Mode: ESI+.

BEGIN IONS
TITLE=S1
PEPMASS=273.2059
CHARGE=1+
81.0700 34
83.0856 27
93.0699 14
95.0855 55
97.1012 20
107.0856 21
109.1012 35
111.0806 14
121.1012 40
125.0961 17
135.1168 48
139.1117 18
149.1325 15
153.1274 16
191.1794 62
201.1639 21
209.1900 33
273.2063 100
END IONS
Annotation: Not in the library, but it fragments like Brassylic acid (O=C(O)CCCCCCCCCCCC(=O)O) offset by +28.0313 = +C2H4. Formula C15H28O4, [M+H]+. Reads as C2H4 more (chain two carbons longer, or two methyls). Treat the relationship as a lead only. RT = 9.7 min.
Fragment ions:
- 81.0700 C6H9+
- 83.0856 C6H11+
- 93.0699 C7H9+
- 95.0855 C7H11+
- 97.1012 C7H13+
- 107.0856 C8H11+
- 109.1012 C8H13+
- 111.0806 C7H11O+
- 121.1012 C9H13+
- 125.0961 C8H13O+
- 135.1168 C10H15+
- 139.1117 C9H15O+
- 149.1325 C11H17+
- 153.1274 C10H17O+
- 191.1794 C14H23+ loss of CH6O4
- 201.1639 C15H21+ loss of H8O4
- 209.1900 C14H25O+ loss of CH2O2 + H2O
- 273.2063 C15H29O4+ precursor

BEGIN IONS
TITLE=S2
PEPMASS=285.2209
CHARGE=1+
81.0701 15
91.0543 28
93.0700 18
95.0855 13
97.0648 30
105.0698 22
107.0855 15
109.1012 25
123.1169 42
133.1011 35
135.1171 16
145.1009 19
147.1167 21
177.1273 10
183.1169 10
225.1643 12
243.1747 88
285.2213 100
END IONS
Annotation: The ion is C20H29O+. Estimated probability 0.99. RT = 11.0 min.
Fragment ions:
- 81.0701 C6H9+
- 91.0543 C7H7+
- 93.0700 C7H9+
- 95.0855 C7H11+
- 97.0648 C6H9O+
- 105.0698 C8H9+
- 107.0855 C8H11+
- 109.1012 C8H13+
- 123.1169 C9H15+
- 133.1011 C10H13+
- 135.1171 C10H15+
- 145.1009 C11H13+
- 147.1167 C11H15+
- 177.1273 C12H17O+
- 183.1169 C14H15+
- 225.1643 C17H21+ loss of C3H8O
- 243.1747 C17H23O+ loss of C3H6
- 285.2213 C20H29O+ precursor

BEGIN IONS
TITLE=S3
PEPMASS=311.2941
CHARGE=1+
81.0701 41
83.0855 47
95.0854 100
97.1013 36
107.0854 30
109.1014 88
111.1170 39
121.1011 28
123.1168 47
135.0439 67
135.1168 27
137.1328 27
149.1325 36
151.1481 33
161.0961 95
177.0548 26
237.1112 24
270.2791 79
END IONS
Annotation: Ion C20H39O2+, likely [M+H]+ of C20H38O2; structure open. Estimated probability 0.76. RT = 11.0 min.
Fragment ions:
- 81.0701 C6H9+
- 83.0855 C6H11+
- 95.0854 C7H11+
- 97.1013 C7H13+
- 107.0854 C8H11+
- 109.1014 C8H13+
- 111.1170 C8H15+
- 121.1011 C9H13+
- 123.1168 C9H15+
- 135.1168 C10H15+
- 137.1328 C10H17+
- 149.1325 C11H17+
- 151.1481 C11H19+

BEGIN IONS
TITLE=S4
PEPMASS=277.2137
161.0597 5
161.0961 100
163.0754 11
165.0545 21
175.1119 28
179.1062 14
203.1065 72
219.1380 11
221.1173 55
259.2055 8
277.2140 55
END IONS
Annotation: No annotation. RT = 10.4 min

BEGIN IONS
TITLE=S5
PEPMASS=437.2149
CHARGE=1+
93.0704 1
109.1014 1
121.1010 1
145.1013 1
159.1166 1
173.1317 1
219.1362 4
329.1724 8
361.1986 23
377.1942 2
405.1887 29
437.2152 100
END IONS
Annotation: Ion C21H34NaO8+, likely [M+Na]+ of C21H34O8; structure open. Estimated probability 0.95. RT = 9.4 min.
Fragment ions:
- 93.0704 C7H9+
- 109.1014 C8H13+
- 121.1010 C9H13+
- 145.1013 C11H13+
- 159.1166 C12H15+
- 173.1317 C13H17+
- 219.1362 C12H20NaO2+
- 329.1724 C18H26NaO4+
- 361.1986 C19H30NaO5+ loss of C2H4O3
- 377.1942 C19H30NaO6+ loss of C2H4O2
- 405.1887 C20H30NaO7+ loss of CH4O
- 437.2152 C21H34NaO8+ precursor

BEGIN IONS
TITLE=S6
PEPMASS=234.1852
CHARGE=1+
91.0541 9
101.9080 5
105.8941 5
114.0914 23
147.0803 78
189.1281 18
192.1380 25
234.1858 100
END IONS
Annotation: Ion C15H24NO+, likely [M+H]+ of C15H23NO; structure open. Estimated probability 0.96. RT = 9.7 min.
Fragment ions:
- 91.0541 C7H7+
- 114.0914 C6H12NO+
- 147.0803 C10H11O+ loss of C5H13N
- 189.1281 C13H17O+ loss of C2H7N
- 192.1380 C12H18NO+ loss of C3H6
- 234.1858 C15H24NO+ precursor

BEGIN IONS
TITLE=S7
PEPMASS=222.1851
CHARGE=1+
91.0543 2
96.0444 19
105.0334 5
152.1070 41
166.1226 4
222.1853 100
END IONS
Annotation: Ion C14H24NO+, likely [M+H]+ of C14H23NO; structure open. Estimated probability 0.88. RT = 10.3 min.
Fragment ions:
- 91.0543 C7H7+
- 96.0444 C5H6NO+
- 105.0334 C7H5O+
- 152.1070 C9H14NO+ loss of C5H10
- 166.1226 C10H16NO+ loss of C4H8
- 222.1853 C14H24NO+ precursor

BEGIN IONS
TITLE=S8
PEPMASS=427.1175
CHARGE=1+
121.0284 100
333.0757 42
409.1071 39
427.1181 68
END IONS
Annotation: Ion formula probably C26H19O6+. Estimated probability 0.56. RT = 9.8 min.
Fragment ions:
- 121.0284 C7H5O2+
- 333.0757 C20H13O5+ loss of C6H6O
- 409.1071 C26H17O5+ loss of H2O
- 427.1181 C26H19O6+ precursor

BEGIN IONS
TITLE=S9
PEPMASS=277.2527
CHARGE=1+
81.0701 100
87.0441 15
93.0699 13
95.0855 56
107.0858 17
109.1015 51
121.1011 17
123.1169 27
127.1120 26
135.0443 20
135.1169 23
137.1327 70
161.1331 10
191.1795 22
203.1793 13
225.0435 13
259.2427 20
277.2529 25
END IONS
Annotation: Ion C19H33O+, likely [M+H]+ of C19H32O; structure open. Estimated probability 0.95. RT = 10.8 min.
Fragment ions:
- 81.0701 C6H9+
- 93.0699 C7H9+
- 95.0855 C7H11+
- 107.0858 C8H11+
- 109.1015 C8H13+
- 121.1011 C9H13+
- 123.1169 C9H15+
- 127.1120 C8H15O+
- 135.1169 C10H15+
- 137.1327 C10H17+
- 161.1331 C12H17+
- 191.1795 C14H23+ loss of C5H10O
- 203.1793 C15H23+ loss of C4H10O
- 259.2427 C19H31+ loss of H2O
- 277.2529 C19H33O+ precursor
Structure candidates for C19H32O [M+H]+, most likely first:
- 0.17 5alpha-Androstan-3beta-ol, CC12CCCC1C1CCC3CC(O)CCC3(C)C1CC2
- 0.83 not listed

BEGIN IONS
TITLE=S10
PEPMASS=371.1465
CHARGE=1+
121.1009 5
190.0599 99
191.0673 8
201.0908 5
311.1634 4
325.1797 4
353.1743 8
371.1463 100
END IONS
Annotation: Ion C19H24NaO6+, likely [M+Na]+ of C19H24O6; structure open. Estimated probability 0.93. RT = 8.9 min.
Fragment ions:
- 121.1009 C9H13+
- 190.0599 C9H11NaO3+•
- 191.0673 C9H12NaO3+
- 201.0908 C13H13O2+
- 371.1463 C19H24NaO6+ precursor

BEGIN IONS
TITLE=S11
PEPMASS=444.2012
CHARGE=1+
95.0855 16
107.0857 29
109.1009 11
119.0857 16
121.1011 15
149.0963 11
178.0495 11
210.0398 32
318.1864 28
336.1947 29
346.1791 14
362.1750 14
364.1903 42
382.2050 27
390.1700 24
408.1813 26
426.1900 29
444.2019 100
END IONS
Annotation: Ion C24H30NO7+, likely [M+H]+ of C24H29NO7; structure open. Estimated probability 0.83. RT = 8.7 min.
Fragment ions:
- 95.0855 C7H11+
- 107.0857 C8H11+
- 109.1009 C8H13+
- 119.0857 C9H11+
- 121.1011 C9H13+
- 149.0963 C10H13O+
- 178.0495 C9H8NO3+
- 210.0398 C9H8NO5+
- 318.1864 C22H24NO+
- 336.1947 C22H26NO2+
- 346.1791 C23H24NO2+ loss of CH6O5
- 362.1750 C23H24NO3+ loss of CH6O4
- 364.1903 C23H26NO3+ loss of CH4O4
- 390.1700 C24H24NO4+ loss of 3 H2O
- 408.1813 C24H26NO5+ loss of 2 H2O
- 426.1900 C24H28NO6+ loss of H2O
- 444.2019 C24H30NO7+ precursor
Structure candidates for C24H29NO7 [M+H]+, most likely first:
- 0.13 Didymellamide A, CC1CCC2C(C=CC(C)C2C(=O)c2c(O)c(C3(O)CCC(=O)C4OC43)cn(O)c2=O)C1
- 0.87 not listed

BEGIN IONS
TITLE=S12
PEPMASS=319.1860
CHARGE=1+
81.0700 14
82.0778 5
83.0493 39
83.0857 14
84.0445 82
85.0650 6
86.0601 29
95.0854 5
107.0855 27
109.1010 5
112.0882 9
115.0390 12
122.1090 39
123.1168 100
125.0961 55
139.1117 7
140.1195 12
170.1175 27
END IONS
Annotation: Ion C14H27N2O6+, likely [M+NH4]+ of C14H23NO6; structure open. Likely class: Fatty Acyls. This ion alone may not settle the call. Estimated probability 0.90. RT = 9.7 min.
Fragment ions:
- 81.0700 C6H9+
- 83.0493 C5H7O+
- 83.0857 C6H11+
- 84.0445 C4H6NO+
- 85.0650 C5H9O+
- 86.0601 C4H8NO+
- 95.0854 C7H11+
- 107.0855 C8H11+
- 109.1010 C8H13+
- 115.0390 C5H7O3+
- 123.1168 C9H15+
- 125.0961 C8H13O+
- 139.1117 C9H15O+
- 170.1175 C9H16NO2+

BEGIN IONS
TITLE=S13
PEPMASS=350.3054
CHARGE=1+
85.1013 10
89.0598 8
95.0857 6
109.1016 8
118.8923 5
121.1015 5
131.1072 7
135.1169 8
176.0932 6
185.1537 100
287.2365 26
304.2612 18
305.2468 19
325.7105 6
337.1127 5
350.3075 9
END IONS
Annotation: The ion is C22H40NO2+. Estimated probability 0.99. RT = 10.8 min.
Fragment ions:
- 85.1013 C6H13+
- 95.0857 C7H11+
- 109.1016 C8H13+
- 121.1015 C9H13+
- 131.1072 C7H15O2+
- 135.1169 C10H15+
- 185.1537 C11H21O2+
- 287.2365 C20H31O+ loss of C2H9NO
- 305.2468 C20H33O2+ loss of C2H7N
- 350.3075 C22H40NO2+ precursor
Structure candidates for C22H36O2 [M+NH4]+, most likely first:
- 0.11 Ganaxolone, CC(=O)C1CCC2C3CCC4CC(C)(O)CCC4(C)C3CCC12C
- 0.89 not listed

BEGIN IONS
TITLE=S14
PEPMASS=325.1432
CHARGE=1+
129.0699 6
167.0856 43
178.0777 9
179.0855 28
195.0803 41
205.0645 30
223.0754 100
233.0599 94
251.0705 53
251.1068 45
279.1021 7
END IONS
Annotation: The ion is C20H21O4+. Estimated probability 0.99. RT = 10.3 min.
Fragment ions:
- 129.0699 C10H9+
- 167.0856 C13H11+
- 179.0855 C14H11+
- 195.0803 C14H11O+
- 205.0645 C15H9O+
- 223.0754 C15H11O2+
- 251.0705 C16H11O3+ loss of C4H10O
- 251.1068 C17H15O2+ loss of C3H6O2
- 279.1021 C18H15O3+ loss of C2H6O

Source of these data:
Source given for the study: environmental samples
Instrument: Q Exactive
Preparation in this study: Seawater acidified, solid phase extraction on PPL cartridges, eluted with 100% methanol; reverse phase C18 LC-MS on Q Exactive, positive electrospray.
Sample metadata: material: dissolved organic matter from seawater (PPL extract); method: C18 reverse phase, Q Exactive, positive ESI; extract: solid phase extraction (PPL), methanol
Title: Lab ETNP 2017 and 2018
